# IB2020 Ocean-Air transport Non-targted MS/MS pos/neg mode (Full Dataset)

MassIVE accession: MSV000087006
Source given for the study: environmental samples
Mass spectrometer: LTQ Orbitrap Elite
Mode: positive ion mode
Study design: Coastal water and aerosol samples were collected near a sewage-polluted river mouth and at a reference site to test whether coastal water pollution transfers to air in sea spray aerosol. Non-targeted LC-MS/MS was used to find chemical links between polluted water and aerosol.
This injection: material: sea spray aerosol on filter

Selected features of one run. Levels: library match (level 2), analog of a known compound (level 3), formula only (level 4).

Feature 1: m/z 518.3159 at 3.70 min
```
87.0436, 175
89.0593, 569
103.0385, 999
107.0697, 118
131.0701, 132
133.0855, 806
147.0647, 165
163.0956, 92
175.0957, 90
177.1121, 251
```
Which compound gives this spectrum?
C22H48NO12+; most likely C22H44O12 as [M+NH4]+. No structure assigned. Likely class: Carboxylic acids and derivatives. (p = 0.93).
Peaks: 177.1121 C8H17O4+; 175.0957 C8H15O4+; 163.0956 C7H15O4+; 147.0647 C6H11O4+; 133.0855 C6H13O3+; 131.0701 C6H11O3+; 107.0697 C4H11O3+; 103.0385 C4H7O3+; 89.0593 C4H9O2+; 87.0436 C4H7O2+
Ranked candidates for C22H44O12 [M+NH4]+: CCOC(=O)COCCOCCOCCOCCOCCOCCOCCOCCOCCO (in silico): 20%; COC(=O)CCOCCOCCOCCOCCOCCOCCOCCOCCOCCO: 3%; none of these: 77%

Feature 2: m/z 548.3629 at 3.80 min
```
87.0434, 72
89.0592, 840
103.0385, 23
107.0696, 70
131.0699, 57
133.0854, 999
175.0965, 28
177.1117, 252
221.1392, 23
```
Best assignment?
C24H54NO12+; most likely C24H50O12 as [M+NH4]+. No structure assigned. Likely class: Organooxygen compounds. (p = 0.95).
Peaks: 177.1117 C8H17O4+; 133.0854 C6H13O3+; 131.0699 C6H11O3+; 107.0696 C4H11O3+; 89.0592 C4H9O2+; 87.0434 C4H7O2+
Ranked candidates for C24H50O12 [M+NH4]+: CCOCCOCCOCCOCCOCCOCCOCCOCCOCCOCCOCCO (in silico): 13%; none of these: 87%

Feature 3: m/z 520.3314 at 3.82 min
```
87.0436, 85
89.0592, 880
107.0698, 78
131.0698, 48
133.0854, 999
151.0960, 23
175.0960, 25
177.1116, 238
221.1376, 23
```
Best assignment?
[M+NH4]+ of undecaethylene glycol (C22H46O12); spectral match. OCCOCCOCCOCCOCCOCCOCCOCCOCCOCCOCCO. Compound class: Organic oxygen compounds / Organooxygen compounds.
Peaks: 221.1376 C10H21O5+ from *CCOCCOCCOCCOCCO; 177.1116 C8H17O4+ from *CCOCCOCCOCCO; 175.0960 C8H15O4+; 133.0854 C6H13O3+ from *CCOCCOCCO; 131.0698 C6H11O3+; 89.0592 C4H9O2+ from *CCOCCO; 87.0436 C4H7O2+

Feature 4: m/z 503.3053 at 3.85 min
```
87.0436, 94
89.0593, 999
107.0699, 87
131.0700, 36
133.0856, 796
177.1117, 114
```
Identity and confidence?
[M+H]+, C22H46O12, OCCOCCOCCOCCOCCOCCOCCOCCOCCOCCOCCO, undecaethylene glycol [level 2] Isomers are not excluded. (Organic oxygen compounds / Organooxygen compounds).
Peaks: 177.1117 C8H17O4+ from *CCOCCOCCOCCO; 133.0856 C6H13O3+ from *CCOCCOCCO; 131.0700 C6H11O3+; 107.0699 C4H11O3+ from *OCCOCCO; 89.0593 C4H9O2+ from *CCOCCO; 87.0436 C4H7O2+

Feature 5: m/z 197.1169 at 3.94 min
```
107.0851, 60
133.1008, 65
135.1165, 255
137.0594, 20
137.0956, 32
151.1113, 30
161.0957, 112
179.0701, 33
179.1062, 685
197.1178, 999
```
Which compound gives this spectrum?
C11H16O3, seen as [M+H]+. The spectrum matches Loliolide, CC1(C)CC(O)CC2(C)OC(=O)C=C12 (MSI level 2). Belongs to Benzofurans.
Peaks: 197.1178 C11H17O3+ precursor; 179.1062 C11H15O2+ (loss of H2O); 161.0957 C11H13O+ (loss of 2 H2O); 151.1113 C10H15O+ (loss of CH2O2); 137.0956 C9H13O+ (loss of C2H4O2); 137.0594 C8H9O2+ (loss of C3H8O); 135.1165 C10H15+ (loss of CH2O3); 133.1008 C10H13+ (loss of CH2O2 + H2O); 107.0851 C8H11+ (loss of C3H6O3)

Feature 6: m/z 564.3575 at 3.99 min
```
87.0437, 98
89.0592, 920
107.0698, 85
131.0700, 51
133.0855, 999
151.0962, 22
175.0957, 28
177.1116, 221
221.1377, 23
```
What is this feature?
C24H50O13, [M+NH4]+: dodecaethylene glycol or an isomer (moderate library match). OCCOCCOCCOCCOCCOCCOCCOCCOCCOCCOCCOCCO. Class: Organic oxygen compounds / Organooxygen compounds.
Peaks: 221.1377 C10H21O5+; 177.1116 C8H17O4+; 175.0957 C8H15O4+; 133.0855 C6H13O3+; 131.0700 C6H11O3+; 89.0592 C4H9O2+; 87.0437 C4H7O2+

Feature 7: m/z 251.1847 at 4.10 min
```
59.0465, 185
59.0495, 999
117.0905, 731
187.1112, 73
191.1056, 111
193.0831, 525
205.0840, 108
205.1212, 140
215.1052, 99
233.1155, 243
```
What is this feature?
C12H27O5+; most likely C12H26O5 as [M+H]+. No structure assigned. (p = 0.93).
Peaks: 117.0905 C6H13O2+; 59.0495 C3H7O+
Ranked candidates for C12H26O5 [M+H]+: Tetrapropylene glycol, CC(O)COC(C)COC(C)COC(C)CO: 20%; CC(O)COCC(C)OC(C)COCC(C)O: 5%; CC(O)COC(C)COCC(C)OCC(C)O: 4%; 1-[2-[2-(2-hydroxypropoxy)propoxy]propoxy]propan-2-ol, CC(O)COCC(C)OCC(C)OCC(C)O: 4%; none of these: 67%

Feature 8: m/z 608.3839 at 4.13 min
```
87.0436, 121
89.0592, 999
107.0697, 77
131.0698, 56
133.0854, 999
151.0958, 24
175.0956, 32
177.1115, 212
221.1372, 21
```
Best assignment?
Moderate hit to HO-PEG13-OH, OCCOCCOCCOCCOCCOCCOCCOCCOCCOCCOCCOCCOCCO; C26H54O14 as [M+NH4]+. The formula is firmer than the structure.
Peaks: 221.1372 C10H21O5+; 177.1115 C8H17O4+; 133.0854 C6H13O3+; 89.0592 C4H9O2+; 87.0436 C4H7O2+

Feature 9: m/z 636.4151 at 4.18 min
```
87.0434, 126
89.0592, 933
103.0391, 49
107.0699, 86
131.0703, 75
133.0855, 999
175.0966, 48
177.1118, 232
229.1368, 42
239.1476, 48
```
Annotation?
C28H62NO14+; most likely C28H58O14 as [M+NH4]+. No structure assigned. Likely class: Organooxygen compounds. (p = 0.92).
Peaks: 239.1476 C10H23O6+; 177.1118 C8H17O4+; 175.0966 C8H15O4+; 133.0855 C6H13O3+; 131.0703 C6H11O3+; 107.0699 C4H11O3+; 103.0391 C4H7O3+; 89.0592 C4H9O2+; 87.0434 C4H7O2+
Ranked candidates for C28H58O14 [M+NH4]+: CCOCCOCCOCCOCCOCCOCCOCCOCCOCCOCCOCCOCCOCCO: 19%; OCCOCCOCCOCCOCCOCCOCCCCOCCOCCOCCOCCOCCOCCO (in silico): 13%; none of these: 68%

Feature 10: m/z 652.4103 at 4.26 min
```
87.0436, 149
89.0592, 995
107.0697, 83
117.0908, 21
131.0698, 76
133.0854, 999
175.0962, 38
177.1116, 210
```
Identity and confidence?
C28H58O15, [M+NH4]+: HO-PEG14-OH or an isomer (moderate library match). OCCOCCOCCOCCOCCOCCOCCOCCOCCOCCOCCOCCOCCOCCO.
Peaks: 177.1116 C8H17O4+; 175.0962 C8H15O4+; 133.0854 C6H13O3+; 131.0698 C6H11O3+; 117.0908 C6H13O2+; 89.0592 C4H9O2+; 87.0436 C4H7O2+

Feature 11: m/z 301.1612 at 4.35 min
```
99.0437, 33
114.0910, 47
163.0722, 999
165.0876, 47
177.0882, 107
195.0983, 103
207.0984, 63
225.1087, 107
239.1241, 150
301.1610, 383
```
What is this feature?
C11H21N6O4+; most likely C11H20N6O4 as [M+H]+. No structure assigned. (p = 0.93).
Peaks: 301.1610 C11H21N6O4+ precursor; 239.1241 C9H15N6O2+ (loss of C2H6O2); 225.1087 C8H13N6O2+ (loss of C3H8O2); 207.0984 C8H11N6O+ (loss of C3H10O3); 195.0983 C7H11N6O+; 177.0882 C9H11N3O+•; 165.0876 C6H9N6+; 163.0722 C6H7N6+; 114.0910 C6H12NO+
Ranked candidates: COCNc1nc(N(CO)COC)nc(N(CO)COC)n1 as [M+H-H2O]+: 18%; COCNc1nc(NC(C)=O)nc(N(COC)COC)n1 as [M+H]+: 7%; COCN(CO)c1nc(NCO)nc(N(COC)COC)n1 as [M+H-H2O]+: 6%; COCNc1nc(N(C)COC)nc(N(C=O)COC)n1 as [M+H]+: 4%; none of these: 65%

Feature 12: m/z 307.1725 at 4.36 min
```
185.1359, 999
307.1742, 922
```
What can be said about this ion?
No confident match or formula.

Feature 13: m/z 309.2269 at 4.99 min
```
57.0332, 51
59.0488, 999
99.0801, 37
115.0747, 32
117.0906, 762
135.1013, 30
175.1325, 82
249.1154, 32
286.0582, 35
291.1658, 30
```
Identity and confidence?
C15H33O6+; most likely C15H32O6 as [M+H]+. No structure assigned. Likely class: Organooxygen compounds. (p = 1.00).
Peaks: 175.1325 C9H19O3+; 117.0906 C6H13O2+; 59.0488 C3H7O+; 57.0332 C3H5O+
Ranked candidates for C15H32O6 [M+H]+: PPG (5), CC(O)COC(C)COC(C)COC(C)COC(C)CO: 30%; CC(O)COCC(C)OC(C)COCC(C)OC(C)CO: 4%; CC(O)COC(C)COCC(C)OCC(C)OCC(C)O: 4%; none of these: 62%

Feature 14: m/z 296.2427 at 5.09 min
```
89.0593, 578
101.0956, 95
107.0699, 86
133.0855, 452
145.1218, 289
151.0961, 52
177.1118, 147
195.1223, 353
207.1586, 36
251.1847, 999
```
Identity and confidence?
C14H34NO5+; most likely C14H30O5 as [M+NH4]+. No structure assigned. (p = 0.98).
Peaks: 251.1847 C12H27O5+ (loss of C2H7N); 195.1223 C8H19O5+; 151.0961 C6H15O4+; 145.1218 C8H17O2+; 133.0855 C6H13O3+; 107.0699 C4H11O3+; 101.0956 C6H13O+; 89.0593 C4H9O2+
Ranked candidates for C14H30O5 [M+NH4]+: 1-[2-[2-[2-(2-ethoxyethoxy)ethoxy]ethoxy]ethoxy]butane, CCCCOCCOCCOCCOCCOCC: 36%; none of these: 64%

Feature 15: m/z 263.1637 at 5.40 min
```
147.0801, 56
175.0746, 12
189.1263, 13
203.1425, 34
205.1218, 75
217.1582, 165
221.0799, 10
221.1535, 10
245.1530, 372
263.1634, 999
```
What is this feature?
Ion formula C16H23O3+; adduct and structure open. (p = 1.00).
Peaks: 263.1634 C16H23O3+ precursor; 245.1530 C16H21O2+ (loss of H2O); 217.1582 C15H21O+ (loss of CH2O2); 205.1218 C13H17O2+ (loss of C3H6O); 203.1425 C14H19O+ (loss of C2H4O2); 147.0801 C10H11O+

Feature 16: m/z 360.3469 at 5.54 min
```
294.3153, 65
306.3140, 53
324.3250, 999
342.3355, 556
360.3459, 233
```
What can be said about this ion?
C21H46NO3+; most likely C21H45NO3 as [M+H]+. No structure assigned. (p = 0.98).
Peaks: 360.3459 C21H46NO3+ precursor; 342.3355 C21H44NO2+ (loss of H2O); 324.3250 C21H42NO+ (loss of 2 H2O); 306.3140 C21H40N+ (loss of 3 H2O); 294.3153 C20H40N+ (loss of CH6O3)

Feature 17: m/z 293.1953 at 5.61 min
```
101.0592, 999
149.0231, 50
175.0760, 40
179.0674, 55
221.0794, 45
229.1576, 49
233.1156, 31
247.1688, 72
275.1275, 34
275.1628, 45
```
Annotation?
Ion formula C14H29O6+; adduct and structure open. (p = 0.98).
Peaks: 101.0592 C5H9O2+

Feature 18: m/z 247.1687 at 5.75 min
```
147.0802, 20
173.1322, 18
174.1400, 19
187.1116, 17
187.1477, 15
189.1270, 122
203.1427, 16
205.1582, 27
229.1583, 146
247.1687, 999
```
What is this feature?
Ion formula C16H23O2+; adduct and structure open. (p = 1.00).
Peaks: 247.1687 C16H23O2+ precursor; 229.1583 C16H21O+ (loss of H2O); 205.1582 C14H21O+ (loss of C2H2O); 203.1427 C14H19O+ (loss of C2H4O); 189.1270 C13H17O+ (loss of C3H6O); 187.1477 C14H19+ (loss of C2H4O2); 187.1116 C13H15O+ (loss of C3H8O); 174.1400 C13H18+•; 173.1322 C13H17+ (loss of C3H6O2); 147.0802 C10H11O+

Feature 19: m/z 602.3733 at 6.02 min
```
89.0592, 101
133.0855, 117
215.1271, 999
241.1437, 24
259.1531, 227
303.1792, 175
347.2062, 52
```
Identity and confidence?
C27H56NO13+; most likely C27H52O13 as [M+NH4]+. No structure assigned. (p = 0.98).
Peaks: 303.1792 C15H27O6+; 259.1531 C13H23O5+; 215.1271 C11H19O4+; 133.0855 C6H13O3+; 89.0592 C4H9O2+
Ranked candidates for C27H52O13 [M+NH4]+: O=C(O)CCCCCCCC(=O)OCCOCCOCCOCCOCCOCCOCCOCCOCCO (in silico): 15%; O=C(CCCCCCCC(=O)OCCOCCOCCOCCOCCO)OCCOCCOCCOCCO (in silico): 7%; none of these: 78%

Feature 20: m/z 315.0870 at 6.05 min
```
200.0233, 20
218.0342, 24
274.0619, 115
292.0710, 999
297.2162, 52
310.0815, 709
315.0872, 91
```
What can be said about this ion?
Unassigned.

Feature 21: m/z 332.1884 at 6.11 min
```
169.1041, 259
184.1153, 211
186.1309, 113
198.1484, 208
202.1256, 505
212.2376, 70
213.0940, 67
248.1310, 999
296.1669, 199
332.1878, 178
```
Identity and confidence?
C16H30NO4S+; most likely C16H29NO4S as [M+H]+. No structure assigned. (p = 0.92).
Peaks: 332.1878 C16H30NO4S+ precursor; 296.1669 C16H26NO2S+ (loss of 2 H2O); 248.1310 C11H22NO3S+ (loss of C5H8O); 213.0940 C11H17O2S+; 212.2376 C14H30N+; 202.1256 C10H20NOS+; 198.1484 C11H20NO2+; 186.1309 C10H20NS+; 184.1153 C10H18NS+; 169.1041 C10H17S+

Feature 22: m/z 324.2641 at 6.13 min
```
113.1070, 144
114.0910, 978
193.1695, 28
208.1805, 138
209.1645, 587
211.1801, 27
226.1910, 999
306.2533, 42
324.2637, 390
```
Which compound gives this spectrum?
C18H34N3O2+; most likely C18H33N3O2 as [M+H]+. No structure assigned. (p = 0.76).
Peaks: 324.2637 C18H34N3O2+ precursor; 306.2533 C18H32N3O+ (loss of H2O); 226.1910 C12H24N3O+ (loss of C6H10O); 209.1645 C12H21N2O+; 208.1805 C12H22N3+; 114.0910 C6H12NO+; 113.1070 C6H13N2+
Ranked candidates for C18H33N3O2 [M+H]+: CCCCCC(=O)NCCCCCC(=O)NCCCCCC#N (in silico): 10%; none of these: 90%

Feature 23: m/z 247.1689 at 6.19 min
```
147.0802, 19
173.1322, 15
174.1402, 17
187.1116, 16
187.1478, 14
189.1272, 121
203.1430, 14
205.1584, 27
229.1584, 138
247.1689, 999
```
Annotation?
Ion formula C16H23O2+; adduct and structure open. (p = 1.00).
Peaks: 247.1689 C16H23O2+ precursor; 229.1584 C16H21O+ (loss of H2O); 205.1584 C14H21O+ (loss of C2H2O); 203.1430 C14H19O+ (loss of C2H4O); 189.1272 C13H17O+ (loss of C3H6O); 187.1478 C14H19+ (loss of C2H4O2); 187.1116 C13H15O+ (loss of C3H8O); 174.1402 C13H18+•; 173.1322 C13H17+ (loss of C3H6O2); 147.0802 C10H11O+

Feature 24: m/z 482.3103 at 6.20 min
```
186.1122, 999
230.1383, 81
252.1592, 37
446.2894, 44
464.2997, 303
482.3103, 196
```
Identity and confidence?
Ion formula C26H44NO7+; adduct and structure open. (p = 0.99).
Peaks: 482.3103 C26H44NO7+ precursor; 464.2997 C26H42NO6+ (loss of H2O); 446.2894 C26H40NO5+ (loss of 2 H2O); 230.1383 C11H20NO4+; 186.1122 C9H16NO3+

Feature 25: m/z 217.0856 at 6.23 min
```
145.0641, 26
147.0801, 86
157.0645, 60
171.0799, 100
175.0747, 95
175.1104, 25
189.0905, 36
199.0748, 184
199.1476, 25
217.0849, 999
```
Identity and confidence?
Ion formula C13H13O3+; adduct and structure open. (p = 1.00).
Peaks: 217.0849 C13H13O3+ precursor; 199.0748 C13H11O2+ (loss of H2O); 189.0905 C12H13O2+ (loss of CO); 175.0747 C11H11O2+ (loss of C2H2O); 171.0799 C12H11O+ (loss of CH2O2); 157.0645 C11H9O+ (loss of C2H4O2); 147.0801 C10H11O+ (loss of C3H2O2); 145.0641 C10H9O+ (loss of C3H4O2)

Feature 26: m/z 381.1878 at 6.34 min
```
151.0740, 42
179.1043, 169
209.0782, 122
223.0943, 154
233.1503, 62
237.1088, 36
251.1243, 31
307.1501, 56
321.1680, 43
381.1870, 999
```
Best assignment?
C18H30NaO7+; most likely C18H30O7 as [M+Na]+. No structure assigned. (p = 0.93).
Peaks: 381.1870 C18H30NaO7+ precursor; 321.1680 C18H25O5+ (loss of H5NaO2); 307.1501 C15H24NaO5+ (loss of C3H6O2); 251.1243 C12H20NaO4+; 237.1088 C11H18NaO4+; 233.1503 C13H22NaO2+; 223.0943 C10H16NaO4+; 209.0782 C9H14NaO4+; 179.1043 C9H16NaO2+; 151.0740 C9H11O2+

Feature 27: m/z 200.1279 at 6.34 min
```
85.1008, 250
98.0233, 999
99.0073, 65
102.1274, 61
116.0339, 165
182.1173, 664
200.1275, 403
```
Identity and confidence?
C10H18NO3+; most likely C10H17NO3 as [M+H]+. No structure assigned. Likely class: Fatty Acyls. (p = 0.98).
Peaks: 200.1275 C10H18NO3+ precursor; 182.1173 C10H16NO2+ (loss of H2O); 116.0339 C4H6NO3+ (loss of C6H12); 102.1274 C6H16N+ (loss of C4H2O3); 99.0073 C4H3O3+; 98.0233 C4H4NO2+; 85.1008 C6H13+
Ranked candidates for C10H17NO3 [M+H]+: 4-(hexylamino)-4-oxobut-2-enoic acid, CCCCCCNC(=O)C=CC(=O)O: 13%; 4-(2-ethylbutylamino)-4-oxobut-2-enoic acid, CCC(CC)CNC(=O)C=CC(=O)O: 3%; none of these: 84%

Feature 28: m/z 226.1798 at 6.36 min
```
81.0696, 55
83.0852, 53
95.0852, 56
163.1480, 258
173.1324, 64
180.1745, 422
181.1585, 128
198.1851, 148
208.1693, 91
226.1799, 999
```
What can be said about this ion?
Ion formula C13H24NO2+; adduct and structure open. (p = 1.00).
Peaks: 226.1799 C13H24NO2+ precursor; 208.1693 C13H22NO+ (loss of H2O); 198.1851 C12H24NO+ (loss of CO); 181.1585 C12H21O+ (loss of CH3NO); 180.1745 C12H22N+ (loss of CH2O2); 173.1324 C13H17+ (loss of 2 H2O + NH3); 163.1480 C12H19+ (loss of CH5NO2); 95.0852 C7H11+; 83.0852 C6H11+; 81.0696 C6H9+

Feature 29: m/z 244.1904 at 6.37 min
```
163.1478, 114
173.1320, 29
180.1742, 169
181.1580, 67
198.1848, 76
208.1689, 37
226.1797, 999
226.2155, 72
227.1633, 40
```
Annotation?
C13H26NO3+; most likely C13H25NO3 as [M+H]+. No structure assigned. (p = 0.98).
Peaks: 226.1797 C13H24NO2+ (loss of H2O); 198.1848 C12H24NO+ (loss of CH2O2); 181.1580 C12H21O+ (loss of CH5NO2); 180.1742 C12H22N+ (loss of CH2O2 + H2O); 163.1478 C12H19+ (loss of CH7NO3)
Ranked candidates for C13H25NO3 [M+H]+: 13-amino-13-oxotridecanoic acid, NC(=O)CCCCCCCCCCCC(=O)O (in silico): 8%; N-Undecanoylglycine, CCCCCCCCCCC(=O)NCC(=O)O: 5%; NCCCC(=O)CCCCCCCCC(=O)O (in silico): 4%; none of these: 83%

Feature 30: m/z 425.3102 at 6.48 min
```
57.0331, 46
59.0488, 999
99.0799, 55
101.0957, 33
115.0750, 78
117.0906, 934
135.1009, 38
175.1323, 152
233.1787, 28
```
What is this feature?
C21H44O8, seen as [M+H]+. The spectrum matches PPG (7), CC(O)COC(C)COC(C)COC(C)COC(C)COC(C)COC(C)CO (MSI level 2). (Organooxygen compounds).
Peaks: 175.1323 C9H19O3+; 117.0906 C6H13O2+; 115.0750 C6H11O2+; 99.0799 C6H11O+; 59.0488 C3H7O+; 57.0331 C3H5O+

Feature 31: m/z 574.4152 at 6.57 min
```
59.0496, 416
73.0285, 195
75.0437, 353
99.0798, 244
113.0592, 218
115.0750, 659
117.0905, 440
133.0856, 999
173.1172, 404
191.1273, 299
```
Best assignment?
C27H60NO11+; most likely C27H56O11 as [M+NH4]+. No structure assigned. (p = 0.95).
Peaks: 191.1273 C9H19O4+; 173.1172 C9H17O3+; 133.0856 C6H13O3+; 117.0905 C6H13O2+; 115.0750 C6H11O2+; 113.0592 C6H9O2+; 99.0798 C6H11O+; 75.0437 C3H7O2+; 73.0285 C3H5O2+; 59.0496 C3H7O+

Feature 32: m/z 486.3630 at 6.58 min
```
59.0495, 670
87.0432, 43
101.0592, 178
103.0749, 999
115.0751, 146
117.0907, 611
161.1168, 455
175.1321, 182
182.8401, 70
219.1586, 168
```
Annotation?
C23H52NO9+; most likely C23H48O9 as [M+NH4]+. No structure assigned. Likely class: Organooxygen compounds. (p = 0.94).
Peaks: 219.1586 C11H23O4+; 175.1321 C9H19O3+; 161.1168 C8H17O3+; 117.0907 C6H13O2+; 115.0751 C6H11O2+; 103.0749 C5H11O2+; 101.0592 C5H9O2+; 87.0432 C4H7O2+; 59.0495 C3H7O+
Ranked candidates for C23H48O9 [M+NH4]+: CC(O)COC(C)COC(C)COC(C)COC(C)COC(C)COC(C)COCCO (in silico): 9%; CC(CO)OCC(C)OCC(C)OCC(C)OCC(C)OCC(C)OCC(C)OCCO (in silico): 3%; none of these: 88%

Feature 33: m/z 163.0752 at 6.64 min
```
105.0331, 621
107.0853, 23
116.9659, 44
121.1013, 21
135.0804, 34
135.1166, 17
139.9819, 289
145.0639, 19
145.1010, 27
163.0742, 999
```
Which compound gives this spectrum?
Ion formula C10H11O2+; adduct and structure open. (p = 1.00).
Peaks: 163.0742 C10H11O2+ precursor; 135.0804 C9H11O+ (loss of CO); 105.0331 C7H5O+ (loss of C3H6O)
Ranked candidates for C10H10O2 [M+H]+: Allyl benzoate, C=CCOC(=O)c1ccccc1: 48%; Benzoylacetone, CC(=O)CC(=O)c1ccccc1: 17%; none of these: 35%

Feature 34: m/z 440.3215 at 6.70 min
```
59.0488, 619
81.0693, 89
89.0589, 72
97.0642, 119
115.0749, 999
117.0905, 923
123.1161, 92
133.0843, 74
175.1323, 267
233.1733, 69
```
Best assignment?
C21H46NO8+; most likely C21H42O8 as [M+NH4]+. No structure assigned. Likely class: Organooxygen compounds. (p = 0.97).
Peaks: 233.1733 C12H25O4+; 175.1323 C9H19O3+; 123.1161 C9H15+; 117.0905 C6H13O2+; 115.0749 C6H11O2+; 97.0642 C6H9O+; 89.0589 C4H9O2+; 81.0693 C6H9+; 59.0488 C3H7O+
Ranked candidates for C21H42O8 [M+NH4]+: CC(O)COC(C)COC(C)COC(C)COC(C)COC(C)COCC1CO1 (in silico): 10%; CC(=O)COC(C)COC(C)COC(C)COC(C)COC(C)COC(C)CO (in silico): 3%; none of these: 87%

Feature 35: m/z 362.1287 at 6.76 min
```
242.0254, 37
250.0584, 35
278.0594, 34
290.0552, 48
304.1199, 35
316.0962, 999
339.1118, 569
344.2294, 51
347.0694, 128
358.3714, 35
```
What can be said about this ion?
Unassigned.

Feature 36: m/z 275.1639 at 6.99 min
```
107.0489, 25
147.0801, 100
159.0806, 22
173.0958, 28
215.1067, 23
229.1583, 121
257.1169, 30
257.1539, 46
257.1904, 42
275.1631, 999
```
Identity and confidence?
C17H23O3+; most likely C17H22O3 as [M+H]+. No structure assigned. (p = 0.93).
Peaks: 275.1631 C17H23O3+ precursor; 229.1583 C16H21O+ (loss of CH2O2); 215.1067 C14H15O2+ (loss of C3H8O); 173.0958 C12H13O+; 159.0806 C11H11O+; 147.0801 C10H11O+; 107.0489 C7H7O+
Ranked candidates for C17H22O3 [M+H]+: Podocarpic acid, CC1(C(=O)O)CCCC2(C)c3cc(O)ccc3CCC12: 40%; 13-Hydroxy-8,11,13-podocarpatrien-18-oic acid, CC1(C(=O)O)CCCC2(C)c3ccc(O)cc3CCC12: 9%; none of these: 51%

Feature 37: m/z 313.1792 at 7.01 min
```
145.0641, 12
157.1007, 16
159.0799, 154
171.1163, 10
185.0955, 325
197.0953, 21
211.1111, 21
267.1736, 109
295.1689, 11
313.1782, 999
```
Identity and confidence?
Ion formula C20H25O3+; adduct and structure open. Likely class: Prenol lipids. (p = 1.00).
Peaks: 313.1782 C20H25O3+ precursor; 267.1736 C19H23O+ (loss of CH2O2); 211.1111 C15H15O+; 197.0953 C14H13O+; 185.0955 C13H13O+; 159.0799 C11H11O+; 157.1007 C12H13+

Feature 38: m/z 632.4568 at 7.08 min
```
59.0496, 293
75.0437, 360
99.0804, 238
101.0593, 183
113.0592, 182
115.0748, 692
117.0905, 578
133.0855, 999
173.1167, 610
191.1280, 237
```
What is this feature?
C30H66NO12+; most likely C30H62O12 as [M+NH4]+. No structure assigned. (p = 0.92).
Peaks: 191.1280 C9H19O4+; 173.1167 C9H17O3+; 133.0855 C6H13O3+; 117.0905 C6H13O2+; 115.0748 C6H11O2+; 113.0592 C6H9O2+; 101.0593 C5H9O2+; 99.0804 C6H11O+; 75.0437 C3H7O2+; 59.0496 C3H7O+
